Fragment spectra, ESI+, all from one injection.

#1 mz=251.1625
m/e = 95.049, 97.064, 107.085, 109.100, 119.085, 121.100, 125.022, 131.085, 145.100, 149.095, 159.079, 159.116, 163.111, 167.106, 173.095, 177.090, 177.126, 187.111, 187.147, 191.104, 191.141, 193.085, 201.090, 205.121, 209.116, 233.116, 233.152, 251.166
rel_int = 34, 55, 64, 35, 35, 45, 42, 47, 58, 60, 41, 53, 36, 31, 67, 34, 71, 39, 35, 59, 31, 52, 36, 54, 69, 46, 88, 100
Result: No confident match or formula. Retention time: 405 s.

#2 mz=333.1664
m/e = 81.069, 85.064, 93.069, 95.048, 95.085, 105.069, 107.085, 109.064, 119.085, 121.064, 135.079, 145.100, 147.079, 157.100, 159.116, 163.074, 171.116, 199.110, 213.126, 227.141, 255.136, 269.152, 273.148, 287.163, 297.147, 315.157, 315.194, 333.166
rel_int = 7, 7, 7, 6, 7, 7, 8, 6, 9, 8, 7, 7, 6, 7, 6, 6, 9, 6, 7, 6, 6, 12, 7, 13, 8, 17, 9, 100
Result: Composition C19H25O5+; not identified further. Retention time: 409 s.
Assigned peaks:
  81.069 C6H9+
  85.064 C5H9O+
  93.069 C7H9+
  95.048 C6H7O+
  95.085 C7H11+
  105.069 C8H9+
  107.085 C8H11+
  109.064 C7H9O+
  119.085 C9H11+
  121.064 C8H9O+
  135.079 C9H11O+
  145.100 C11H13+
  147.079 C10H11O+
  157.100 C12H13+
  159.116 C12H15+
  163.074 C10H11O2+
  171.116 C13H15+
  199.110 C14H15O+
  213.126 C15H17O+
  227.141 C16H19O+
  255.136 C17H19O2+
  269.152 C18H21O2+
  273.148 C17H21O3+
  287.163 C18H23O3+
  297.147 C19H21O3+
  315.157 C19H23O4+
  333.166 precursor

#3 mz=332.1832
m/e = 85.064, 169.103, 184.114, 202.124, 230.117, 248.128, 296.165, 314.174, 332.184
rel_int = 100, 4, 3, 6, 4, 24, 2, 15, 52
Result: Composition C19H26NO4+; not identified further. Retention time: 407 s.
Assigned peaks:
  85.064 C5H9O+
  230.117 C14H16NO2+
  314.174 C19H24NO3+
  332.184 precursor

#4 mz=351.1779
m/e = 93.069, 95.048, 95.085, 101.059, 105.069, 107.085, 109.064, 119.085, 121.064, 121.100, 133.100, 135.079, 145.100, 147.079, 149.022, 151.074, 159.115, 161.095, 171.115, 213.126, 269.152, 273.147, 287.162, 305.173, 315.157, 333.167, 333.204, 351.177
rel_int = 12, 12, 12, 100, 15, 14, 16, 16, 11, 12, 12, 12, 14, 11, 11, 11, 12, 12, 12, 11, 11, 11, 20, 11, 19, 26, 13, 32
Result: Likely formula C19H26O6 ([M+H]+, ion C19H27O6+). Retention time: 410 s.
Assigned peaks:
  93.069 C7H9+
  95.048 C6H7O+
  95.085 C7H11+
  101.059 C5H9O2+
  105.069 C8H9+
  107.085 C8H11+
  109.064 C7H9O+
  119.085 C9H11+
  121.064 C8H9O+
  121.100 C9H13+
  133.100 C10H13+
  135.079 C9H11O+
  145.100 C11H13+
  147.079 C10H11O+
  149.022 C8H5O3+
  151.074 C9H11O2+
  159.115 C12H15+
  161.095 C11H13O+
  171.115 C13H15+
  213.126 C15H17O+
  269.152 C18H21O2+
  273.147 C17H21O3+
  287.162 C18H23O3+
  305.173 C18H25O4+
  315.157 C19H23O4+
  333.167 C19H25O5+
  351.177 precursor

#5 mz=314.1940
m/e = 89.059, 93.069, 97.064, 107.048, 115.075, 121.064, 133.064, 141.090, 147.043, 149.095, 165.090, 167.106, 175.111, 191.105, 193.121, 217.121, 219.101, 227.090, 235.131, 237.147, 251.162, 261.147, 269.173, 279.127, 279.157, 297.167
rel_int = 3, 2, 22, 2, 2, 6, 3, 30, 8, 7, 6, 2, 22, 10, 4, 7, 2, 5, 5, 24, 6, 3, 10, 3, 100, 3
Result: Likely formula C16H24O5 ([M+NH4]+, ion C16H28NO5+). Retention time: 406 s.
Assigned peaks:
  97.064 C6H9O+
  121.064 C8H9O+
  141.090 C8H13O2+
  147.043 C9H7O2+
  149.095 C10H13O+
  165.090 C10H13O2+
  217.121 C14H17O2+
  227.090 C11H15O5+
  235.131 C14H19O3+
  237.147 C14H21O3+
  251.162 C15H23O3+
  269.173 C15H25O4+
  279.157 C16H23O4+

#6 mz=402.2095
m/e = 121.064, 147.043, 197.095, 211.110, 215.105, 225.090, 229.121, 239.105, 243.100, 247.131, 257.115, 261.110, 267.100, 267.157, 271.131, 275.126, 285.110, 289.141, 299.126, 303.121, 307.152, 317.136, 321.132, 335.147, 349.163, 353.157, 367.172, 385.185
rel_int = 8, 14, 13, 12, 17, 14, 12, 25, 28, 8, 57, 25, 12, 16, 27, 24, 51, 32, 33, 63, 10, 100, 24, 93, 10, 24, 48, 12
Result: Likely formula C19H28O8 ([M+NH4]+, ion C19H32NO8+). Retention time: 414 s.
Assigned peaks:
  121.064 C8H9O+
  147.043 C9H7O2+
  197.095 C14H13O+
  211.110 C15H15O+
  215.105 C14H15O2+
  239.105 C16H15O2+
  257.115 C16H17O3+
  267.157 C15H23O4+
  271.131 C17H19O3+
  275.126 C16H19O4+
  285.110 C17H17O4+
  289.141 C17H21O4+
  299.126 C18H19O4+
  303.121 C17H19O5+
  307.152 C17H23O5+
  317.136 C18H21O5+
  321.132 C17H21O6+
  335.147 C18H23O6+
  349.163 C19H25O6+
  353.157 C18H25O7+
  367.172 C19H27O7+

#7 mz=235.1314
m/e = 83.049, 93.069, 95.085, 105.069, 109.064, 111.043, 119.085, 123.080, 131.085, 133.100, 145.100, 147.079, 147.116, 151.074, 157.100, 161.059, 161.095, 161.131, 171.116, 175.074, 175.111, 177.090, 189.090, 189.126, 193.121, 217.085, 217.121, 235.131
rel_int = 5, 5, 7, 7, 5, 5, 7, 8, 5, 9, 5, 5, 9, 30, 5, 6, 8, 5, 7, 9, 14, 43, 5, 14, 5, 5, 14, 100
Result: Composition C14H19O3+; not identified further. Retention time: 414 s.
Assigned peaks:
  83.049 C5H7O+
  93.069 C7H9+
  95.085 C7H11+
  105.069 C8H9+
  109.064 C7H9O+
  111.043 C6H7O2+
  119.085 C9H11+
  123.080 C8H11O+
  131.085 C10H11+
  133.100 C10H13+
  145.100 C11H13+
  147.079 C10H11O+
  147.116 C11H15+
  151.074 C9H11O2+
  157.100 C12H13+
  161.059 C10H9O2+
  161.095 C11H13O+
  161.131 C12H17+
  171.116 C13H15+
  175.074 C11H11O2+
  175.111 C12H15O+
  177.090 C11H13O2+
  189.090 C12H13O2+
  189.126 C13H17O+
  193.121 C12H17O2+
  217.121 C14H17O2+
  235.131 precursor

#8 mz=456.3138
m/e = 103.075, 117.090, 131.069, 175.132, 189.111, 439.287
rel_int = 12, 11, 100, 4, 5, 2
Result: Likely formula C21H42O9 ([M+NH4]+, ion C21H46NO9+). Retention time: 411 s.
Ranked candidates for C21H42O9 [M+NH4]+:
  CC(O)COC(C)COC(C)COC(C)COC(C)COC(C)COC(C)C(=O)O (in silico) (0.19)
  CC(O)COC(C)COC(C)COC(C)COC(C)COC(C)COCCC(=O)O (0.04)
  none of these (0.77)
Assigned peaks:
  103.075 C5H11O2+
  117.090 C6H13O2+
  131.069 C6H11O3+
  189.111 C9H17O4+

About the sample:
Source given for the study: environmental samples
Mass spectrometer: Q Exactive
Preparation in this study: Seawater DOM extracted by PPL solid-phase extraction; aerosol samples collected on filters; LC-MS/MS on Q Exactive; 10 uL injection for DOM.
Study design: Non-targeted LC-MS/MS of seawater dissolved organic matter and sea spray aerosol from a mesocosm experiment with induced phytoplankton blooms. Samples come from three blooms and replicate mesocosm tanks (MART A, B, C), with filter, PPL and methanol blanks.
Extract: PPL solid-phase extraction
Material: seawater dissolved organic matter
Setting: BEAST 2018 mesocosm experiment
Bloom: 3
Dataset: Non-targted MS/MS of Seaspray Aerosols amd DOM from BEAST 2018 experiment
Tags: DOM, Seaspray, Aerosol
